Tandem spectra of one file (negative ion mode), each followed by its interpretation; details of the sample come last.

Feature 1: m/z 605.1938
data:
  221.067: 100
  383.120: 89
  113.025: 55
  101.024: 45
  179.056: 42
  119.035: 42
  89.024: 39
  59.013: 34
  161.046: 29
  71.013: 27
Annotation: Composition C22H37O19-; not identified further. Likely class: Organooxygen compounds. Estimated probability 0.99. Eluted at 20.5 min.
Fragment ions: 383.120: C14H23O12-; 221.067: C8H13O7-; 179.056: C6H11O6-; 161.046: C6H9O5-; 119.035: C4H7O4-; 113.025: C5H5O3-; 101.024: C4H5O3-; 89.024: C3H5O3-; 71.013: C3H3O2-; 59.013: C2H3O2-

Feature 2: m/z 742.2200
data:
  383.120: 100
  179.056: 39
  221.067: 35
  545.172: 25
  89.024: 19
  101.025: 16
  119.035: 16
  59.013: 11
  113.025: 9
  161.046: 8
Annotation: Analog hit: Gal.beta.1-4GlcNAc | CC(=O)NC1C(O)OC(CO)C(OC2OC(CO)C(O)C(O)C2O)C1O | [M+Cl]- | delta +324.1056 | +C12H20O10. Ion C26H45ClNO21-, neutral C26H45NO21. The scaffold is a hypothesis. Eluted at 20.5 min.
Fragment ions: 545.172: C20H33O17-; 221.067: C8H13O7-; 179.056: C6H11O6-; 161.046: C6H9O5-; 119.035: C4H7O4-; 113.025: C5H5O3-; 101.025: C4H5O3-; 89.024: C3H5O3-; 59.013: C2H3O2-

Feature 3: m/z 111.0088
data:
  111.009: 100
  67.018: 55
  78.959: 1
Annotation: Ion C5H3O3-, likely [M-H]- of C5H4O3; structure open. Estimated probability 0.98. Eluted at 20.8 min.
Possible structures for C5H4O3 [M-H]- (probability): 0.09 Citraconic anhydride, CC1=CC(=O)OC1=O; 0.05 C=C1C=C(O)C(=O)O1 (in silico); 0.86 other
Fragment ions: 111.009: C5H3O3- precursor; 67.018: C4H3O- loss of CO2

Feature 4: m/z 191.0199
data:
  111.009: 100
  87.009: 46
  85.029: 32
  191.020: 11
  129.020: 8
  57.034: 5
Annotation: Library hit: Citric acid; C6H8O7; [M-H]-; O=C(O)CC(O)(CC(=O)O)C(=O)O. Class: Carboxylic acids and derivatives. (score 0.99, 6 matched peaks). Eluted at 20.9 min.
Fragment ions: 191.020: C6H7O7- precursor; 129.020: C5H5O4- loss of CH2O3; 111.009: C5H3O3- loss of CH4O4; 87.009: C3H3O3-; 85.029: C4H5O2-; 57.034: C3H5O-

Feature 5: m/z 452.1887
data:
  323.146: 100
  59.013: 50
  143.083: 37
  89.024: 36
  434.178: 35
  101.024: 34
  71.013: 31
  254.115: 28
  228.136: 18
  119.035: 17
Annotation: Ion C17H30N3O11-, likely [M-H]- of C17H31N3O11; structure open. Estimated probability 1.00. Eluted at 21.0 min.
Fragment ions: 434.178: C17H28N3O10- loss of H2O; 323.146: C12H23N2O8-; 254.115: C11H16N3O4-; 228.136: C10H18N3O3-; 143.083: C6H11N2O2-; 119.035: C4H7O4-; 101.024: C4H5O3-; 89.024: C3H5O3-; 71.013: C3H3O2-; 59.013: C2H3O2-

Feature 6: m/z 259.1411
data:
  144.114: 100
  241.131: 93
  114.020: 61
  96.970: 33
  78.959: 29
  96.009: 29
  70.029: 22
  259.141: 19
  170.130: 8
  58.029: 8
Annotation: Composition C10H19N4O4-; not identified further. Likely class: Carboxylic acids and derivatives. Estimated probability 0.99. Eluted at 21.0 min.
Fragment ions: 259.141: C10H19N4O4- precursor; 241.131: C10H17N4O3- loss of H2O; 170.130: C8H16N3O- loss of C2H3NO3; 144.114: C6H14N3O-; 114.020: C4H4NO3-; 96.009: C4H2NO2-; 70.029: C3H4NO-; 58.029: C2H4NO-

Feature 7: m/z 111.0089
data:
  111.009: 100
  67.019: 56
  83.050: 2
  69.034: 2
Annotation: Ion C5H3O3-, likely [M-H]- of C5H4O3; structure open. Estimated probability 0.94. Eluted at 21.2 min.
Possible structures for C5H4O3 [M-H]- (probability): 0.34 3-Furoic acid, O=C(O)c1ccoc1; 0.09 2-Furoic acid, O=C(O)c1ccco1; 0.04 5-oxo-2H-furan-3-carbaldehyde, O=CC1=CC(=O)OC1; 0.04 Itaconic anhydride, C=C1CC(=O)OC1=O; 0.49 other
Fragment ions: 111.009: C5H3O3- precursor; 67.019: C4H3O- loss of CO2

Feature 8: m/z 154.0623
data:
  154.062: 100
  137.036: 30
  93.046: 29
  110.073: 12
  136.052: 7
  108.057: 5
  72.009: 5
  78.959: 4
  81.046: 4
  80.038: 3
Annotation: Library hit: histidine; C6H9N3O2; [M-H]-; NC(Cc1cnc[nH]1)C(=O)O. Class: Carboxylic acids and derivatives. Eluted at 21.4 min.
Fragment ions: 154.062: C6H8N3O2- precursor; 137.036: C6H5N2O2- loss of NH3; 136.052: C6H6N3O- loss of H2O; 110.073: C5H8N3- loss of CO2; 108.057: C5H6N3- loss of CH2O2; 93.046: C5H5N2- loss of CH3NO2; 81.046: C4H5N2- from *Cc1cnc[nH]1; 72.009: C2H2NO2- loss of C4H6N2

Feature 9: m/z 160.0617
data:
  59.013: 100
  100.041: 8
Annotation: Ion C6H10NO4-, likely [M-H]- of C6H11NO4; structure open. Estimated probability 0.96. Eluted at 21.5 min.
Possible structures for C6H11NO4 [M-H]- (probability): 0.24 N-acetyl-threonine, CC(=O)NC(C(=O)O)C(C)O; 0.09 4-[acetyl(hydroxy)amino]butanoic acid, CC(=O)N(O)CCCC(=O)O; 0.06 O-acetyl-threonine, CC(=O)OC(C)C(N)C(=O)O; 0.05 O-Acetyl-L-homoserine, CC(=O)OCCC(N)C(=O)O; 0.56 other
Fragment ions: 100.041: C4H6NO2- loss of C2H4O2; 59.013: C2H3O2-

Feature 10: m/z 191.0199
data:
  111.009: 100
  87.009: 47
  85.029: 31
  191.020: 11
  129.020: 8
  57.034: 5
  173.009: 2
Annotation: [M-H]- of Citric acid (C6H8O7); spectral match. O=C(O)CC(O)(CC(=O)O)C(=O)O A positional isomer or stereoisomer could give the same spectrum. Belongs to Carboxylic acids and derivatives. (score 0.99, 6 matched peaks). Eluted at 21.7 min.
Fragment ions: 191.020: C6H7O7- precursor; 173.009: C6H5O6- loss of H2O; 129.020: C5H5O4- loss of CH2O3; 111.009: C5H3O3- loss of CH4O4; 87.009: C3H3O3-; 85.029: C4H5O2-; 57.034: C3H5O-

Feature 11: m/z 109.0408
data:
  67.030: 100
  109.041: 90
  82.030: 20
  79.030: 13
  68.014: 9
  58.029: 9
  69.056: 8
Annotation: C5H5N2O- fits the precursor and fragments; [M-H]- of C5H6N2O. Structure not assigned. Eluted at 22.2 min.
Fragment ions: 109.041: C5H5N2O- precursor; 82.030: C4H4NO- loss of HCN; 79.030: C4H3N2- loss of CH2O; 68.014: C3H2NO- loss of C2H3N; 67.030: C3H3N2- loss of C2H2O

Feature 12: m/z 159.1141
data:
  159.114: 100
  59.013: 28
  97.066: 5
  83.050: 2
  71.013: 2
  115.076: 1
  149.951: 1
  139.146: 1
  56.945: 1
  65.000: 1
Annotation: Ion C7H15N2O2-, likely [M-H]- of C7H16N2O2; structure open. Estimated probability 0.92. Eluted at 22.2 min.
Fragment ions: 159.114: C7H15N2O2- precursor; 115.076: C6H11O2- loss of CH4N2; 97.066: C6H9O- loss of CH6N2O; 83.050: C5H7O- loss of C2H8N2O; 71.013: C3H3O2- loss of C4H12N2; 59.013: C2H3O2-

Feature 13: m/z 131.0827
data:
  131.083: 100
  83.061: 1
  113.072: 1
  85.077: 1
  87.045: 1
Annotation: Composition C5H11N2O2-; not identified further. Likely class: Carboxylic acids and derivatives. Estimated probability 1.00. Eluted at 22.4 min.
Fragment ions: 131.083: C5H11N2O2- precursor; 113.072: C5H9N2O- loss of H2O; 87.045: C4H7O2- loss of CH4N2; 85.077: C4H9N2- loss of CH2O2; 83.061: C4H7N2- loss of CH4O2

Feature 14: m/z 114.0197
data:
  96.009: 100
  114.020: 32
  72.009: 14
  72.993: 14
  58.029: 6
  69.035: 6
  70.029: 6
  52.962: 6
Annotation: Composition C4H4NO3-; not identified further. Estimated probability 1.00. Eluted at 22.5 min.
Fragment ions: 114.020: C4H4NO3- precursor; 96.009: C4H2NO2- loss of H2O; 72.993: C2HO3- loss of C2H3N; 72.009: C2H2NO2- loss of C2H2O; 70.029: C3H4NO- loss of CO2; 58.029: C2H4NO- loss of C2O2

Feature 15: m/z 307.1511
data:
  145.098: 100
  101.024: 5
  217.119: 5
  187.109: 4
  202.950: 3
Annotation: Composition C12H23N2O7-; not identified further. Likely class: Carboxylic acids and derivatives. Estimated probability 1.00. Eluted at 22.5 min.
Fragment ions: 217.119: C9H17N2O4- loss of C3H6O3; 145.098: C6H13N2O2-; 101.024: C4H5O3-

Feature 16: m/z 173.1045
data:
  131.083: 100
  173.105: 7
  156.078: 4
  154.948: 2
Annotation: C6H14N4O2, seen as [M-H]-; assigned to Arginine, NC(N)=NCCCC(N)C(=O)O. Likely class: Carboxylic acids and derivatives. Estimated probability 0.92. Eluted at 22.6 min.
Possible structures for C6H14N4O2 [M-H]- (probability): 0.92 Arginine, NC(N)=NCCCC(N)C(=O)O; 0.08 other
Fragment ions: 173.105: C6H13N4O2- precursor; 131.083: C5H11N2O2- loss of CH2N2

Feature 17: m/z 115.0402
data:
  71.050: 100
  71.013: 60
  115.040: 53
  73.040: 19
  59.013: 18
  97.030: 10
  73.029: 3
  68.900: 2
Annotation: Composition C5H7O3-; not identified further. Estimated probability 1.00. Eluted at 22.6 min.
Fragment ions: 115.040: C5H7O3- precursor; 97.030: C5H5O2- loss of H2O; 71.050: C4H7O- loss of CO2; 71.013: C3H3O2- loss of C2H4O; 59.013: C2H3O2- loss of C3H4O

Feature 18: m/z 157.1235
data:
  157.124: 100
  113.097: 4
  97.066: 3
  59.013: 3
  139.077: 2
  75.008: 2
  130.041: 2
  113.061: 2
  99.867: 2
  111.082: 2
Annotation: Ion C9H17O2-, likely [M-H]- of C9H18O2; structure open. Likely class: Fatty Acyls. Estimated probability 0.95. Eluted at 22.8 min.
Possible structures for C9H18O2 [M-H]- (probability): 0.06 Perlargonic acid, CCCCCCCCC(=O)O; 0.05 3,4,5-trimethylhexanoic acid, CC(C)C(C)C(C)CC(=O)O; 0.05 2-ethylheptanoic acid, CCCCCC(CC)C(=O)O; 0.04 4-methyl-3-propan-2-ylpentanoic acid, CC(C)C(CC(=O)O)C(C)C; 0.04 3,5,5-trimethyl-hexanoic acid, CC(CC(=O)O)CC(C)(C)C; 0.76 other
Fragment ions: 157.124: C9H17O2- precursor; 113.097: C7H13O- loss of C2H4O; 113.061: C6H9O2- loss of C3H8; 111.082: C7H11O- loss of C2H6O; 97.066: C6H9O- loss of C3H8O; 59.013: C2H3O2- loss of C7H14

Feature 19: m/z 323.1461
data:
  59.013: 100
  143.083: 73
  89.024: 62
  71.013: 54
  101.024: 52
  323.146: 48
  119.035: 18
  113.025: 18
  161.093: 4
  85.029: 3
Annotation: Composition C12H23N2O8-; not identified further. Estimated probability 0.99. Eluted at 22.8 min.
Fragment ions: 323.146: C12H23N2O8- precursor; 143.083: C6H11N2O2-; 119.035: C4H7O4-; 113.025: C5H5O3-; 101.024: C4H5O3-; 89.024: C3H5O3-; 71.013: C3H3O2-; 59.013: C2H3O2-

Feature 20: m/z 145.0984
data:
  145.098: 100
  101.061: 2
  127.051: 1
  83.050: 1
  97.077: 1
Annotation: Composition C6H13N2O2-; not identified further. Estimated probability 0.99. Eluted at 23.0 min.
Fragment ions: 145.098: C6H13N2O2- precursor; 101.061: C5H9O2- loss of CH4N2; 97.077: C5H9N2- loss of CH4O2; 83.050: C5H7O- loss of CH6N2O

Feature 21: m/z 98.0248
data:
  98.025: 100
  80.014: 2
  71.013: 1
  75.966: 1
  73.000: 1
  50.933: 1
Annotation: Composition C4H4NO2-; not identified further. Estimated probability 0.98. Eluted at 23.1 min.
Fragment ions: 98.025: C4H4NO2- precursor; 80.014: C4H2NO- loss of H2O; 71.013: C3H3O2- loss of HCN

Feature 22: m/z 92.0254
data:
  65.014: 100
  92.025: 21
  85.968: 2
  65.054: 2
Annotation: Ion C4H2N3-, likely [M-H]- of C4H3N3; structure open. Estimated probability 0.90. Eluted at 23.2 min.
Possible structures for C4H3N3 [M-H]- (probability): 0.12 2-(aminomethylidene)propanedinitrile, N#CC(C#N)=CN; 0.04 1H-pyrazole-3-carbonitrile, N#Cc1cc[nH]n1; 0.84 other
Fragment ions: 92.025: C4H2N3- precursor; 65.014: C3HN2- loss of HCN

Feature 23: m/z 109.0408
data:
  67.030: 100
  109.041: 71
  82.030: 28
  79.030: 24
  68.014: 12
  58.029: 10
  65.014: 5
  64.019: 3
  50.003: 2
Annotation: Ion C5H5N2O-, likely [M-H]- of C5H6N2O; structure open. Estimated probability 0.99. Eluted at 23.2 min.
Possible structures for C5H6N2O [M-H]- (probability): 0.48 N-[(Z)-2-cyanoethenyl]acetamide, CC(=O)NC=CC#N; 0.08 N-(1-cyanoethenyl)acetamide, C=C(C#N)NC(C)=O; 0.04 1-acetylaziridine-2-carbonitrile, CC(=O)N1CC1C#N; 0.03 2-(2,5-dihydro-1,2-oxazol-3-yl)acetonitrile, N#CCC1=CCON1; 0.37 other
Fragment ions: 109.041: C5H5N2O- precursor; 82.030: C4H4NO- loss of HCN; 79.030: C4H3N2- loss of CH2O; 68.014: C3H2NO- loss of C2H3N; 67.030: C3H3N2- loss of C2H2O; 65.014: C3HN2- loss of C2H4O

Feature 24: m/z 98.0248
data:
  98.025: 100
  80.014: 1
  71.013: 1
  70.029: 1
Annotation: Composition C4H4NO2-; not identified further. Estimated probability 1.00. Eluted at 23.6 min.
Fragment ions: 98.025: C4H4NO2- precursor; 80.014: C4H2NO- loss of H2O; 71.013: C3H3O2- loss of HCN; 70.029: C3H4NO- loss of CO

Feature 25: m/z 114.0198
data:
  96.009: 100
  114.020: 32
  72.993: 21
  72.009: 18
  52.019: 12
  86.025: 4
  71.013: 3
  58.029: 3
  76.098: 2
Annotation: Composition C4H4NO3-; not identified further. Estimated probability 1.00. Eluted at 23.7 min.
Fragment ions: 114.020: C4H4NO3- precursor; 96.009: C4H2NO2- loss of H2O; 86.025: C3H4NO2- loss of CO; 72.993: C2HO3- loss of C2H3N; 72.009: C2H2NO2- loss of C2H2O; 52.019: C3H2N- loss of CH2O3

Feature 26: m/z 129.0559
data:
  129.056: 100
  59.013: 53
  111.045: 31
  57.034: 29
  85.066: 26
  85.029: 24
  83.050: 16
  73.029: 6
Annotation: Composition C6H9O3-; not identified further. Estimated probability 1.00. Eluted at 24.3 min.
Fragment ions: 129.056: C6H9O3- precursor; 111.045: C6H7O2- loss of H2O; 85.066: C5H9O- loss of CO2; 85.029: C4H5O2- loss of C2H4O; 83.050: C5H7O- loss of CH2O2; 73.029: C3H5O2- loss of C3H4O; 59.013: C2H3O2- loss of C4H6O; 57.034: C3H5O- loss of C3H4O2

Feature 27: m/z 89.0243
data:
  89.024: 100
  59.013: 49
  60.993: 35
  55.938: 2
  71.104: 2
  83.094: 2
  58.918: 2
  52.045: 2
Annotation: Best ion formula, uncertain: C3H5O3-. Estimated probability 0.50. Eluted at 24.7 min.
Fragment ions: 89.024: C3H5O3- precursor; 60.993: CHO3- loss of C2H4; 59.013: C2H3O2- loss of CH2O

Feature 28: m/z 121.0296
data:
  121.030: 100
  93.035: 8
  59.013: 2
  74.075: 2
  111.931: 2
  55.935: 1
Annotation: Ion C7H5O2-, likely [M-H]- of C7H6O2; structure open. Estimated probability 0.91. Eluted at 24.8 min.
Possible structures for C7H6O2 [M-H]- (probability): 0.30 3-Hydroxybenzaldehyde, O=Cc1cccc(O)c1; 0.05 2-hydroxy-4-methylidenecyclohexa-2,5-dien-1-one, C=C1C=CC(=O)C(O)=C1; 0.04 2-Hydroxybenzaldehyde, O=Cc1ccccc1O; 0.61 other
Fragment ions: 121.030: C7H5O2- precursor; 93.035: C6H5O- loss of CO

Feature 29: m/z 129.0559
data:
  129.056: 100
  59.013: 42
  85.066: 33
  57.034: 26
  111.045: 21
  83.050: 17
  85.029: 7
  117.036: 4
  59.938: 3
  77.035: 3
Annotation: Composition C6H9O3-; not identified further. Estimated probability 1.00. Eluted at 25.1 min.
Fragment ions: 129.056: C6H9O3- precursor; 111.045: C6H7O2- loss of H2O; 85.066: C5H9O- loss of CO2; 85.029: C4H5O2- loss of C2H4O; 83.050: C5H7O- loss of CH2O2; 59.013: C2H3O2- loss of C4H6O; 57.034: C3H5O- loss of C3H4O2

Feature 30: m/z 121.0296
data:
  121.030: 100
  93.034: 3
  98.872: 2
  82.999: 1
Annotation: Ion C7H5O2-, likely [M-H]- of C7H6O2; structure open. Estimated probability 0.90. Eluted at 27.8 min.
Possible structures for C7H6O2 [M-H]- (probability): 0.30 3-Hydroxybenzaldehyde, O=Cc1cccc(O)c1; 0.06 2-hydroxy-4-methylidenecyclohexa-2,5-dien-1-one, C=C1C=CC(=O)C(O)=C1; 0.04 2-Hydroxybenzaldehyde, O=Cc1ccccc1O; 0.60 other
Fragment ions: 121.030: C7H5O2- precursor; 93.034: C6H5O- loss of CO

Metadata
Species: Mus musculus
MS platform: Thermo Exactive Plus Orbitrap
Run details: treatment: medium control (no LPS, complete medium); material: bone marrow-derived macrophages; method: HILIC, negative mode; genotype: wild type; time: 9 h; chromatography: HILIC; XBridge BEH Amide (150 x 2.1mm, 2.5um)
Title: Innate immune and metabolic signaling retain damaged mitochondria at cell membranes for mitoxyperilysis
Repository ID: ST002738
